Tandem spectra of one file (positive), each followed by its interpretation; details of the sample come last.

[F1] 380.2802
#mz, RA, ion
85.1015, 2.44, 
102.1280, 100.00, C6H16N+
219.1655, 3.82, 
ID: The ion is C22H38NO4+. Confidence 0.95. Retention 12.4 min. CE 30.

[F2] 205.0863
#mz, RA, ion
149.0235, 100.00, C8H5O3+ loss of C4H8
ID: The ion is C12H13O3+. Confidence 0.96. Retention 12.4 min. CE 30.

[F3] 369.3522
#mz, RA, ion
81.0700, 15.62, C6H9+
83.0858, 7.48, C6H11+
95.0856, 20.35, C7H11+
97.1015, 7.82, C7H13+
107.0854, 5.79, C8H11+
109.1014, 17.43, C8H13+
121.1011, 8.42, C9H13+
123.1172, 7.62, C9H15+
133.1012, 7.29, C10H13+
135.1171, 19.78, C10H15+
147.1170, 36.43, C11H15+
149.1326, 12.99, C11H17+
161.1328, 29.81, C12H17+
175.1479, 13.56, C13H19+
189.1638, 7.14, C14H21+
203.1793, 5.47, C15H23+
215.1796, 10.11, C16H23+
229.1954, 5.73, C17H25+
243.2109, 8.59, C18H27+
257.2263, 6.29, C19H29+
259.2423, 6.64, C19H31+
369.3516, 100.00, precursor
ID: The ion is C27H45+. Class: Steroids and steroid derivatives. Confidence 1.00. Retention 12.4 min. CE 30.

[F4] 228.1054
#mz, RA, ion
106.0654, 5.46, C7H8N+
141.0006, 0.52, 
168.0478, 1.12, C8H10NOS+ loss of C3H8O
170.0637, 1.04, C8H12NOS+ loss of C3H6O
185.0506, 2.15, C8H11NO2S+•
186.0584, 12.93, C8H12NO2S+ loss of C3H6
228.1053, 100.00, precursor
ID: Best formula C11H17NO2S as [M+H]+; not identified further. Retention 12.4 min. CE 30.

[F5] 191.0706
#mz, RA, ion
121.0287, 2.82, 
149.0236, 100.00, C8H5O3+ loss of C3H6
ID: The ion is C11H11O3+. Confidence 0.95. Retention 12.4 min. CE 30.
Structure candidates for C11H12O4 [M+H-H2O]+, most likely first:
2-propoxycarbonylbenzoic acid, CCCOC(=O)c1ccccc1C(=O)O (30%)
something else (70%)

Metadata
Species: Arabidopsis thaliana
Acquired on: Thermo Q Exactive HF hybrid Orbitrap
Sample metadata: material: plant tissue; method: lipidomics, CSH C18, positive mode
Title: Arabidopsis Nit1 knockout metabolomics
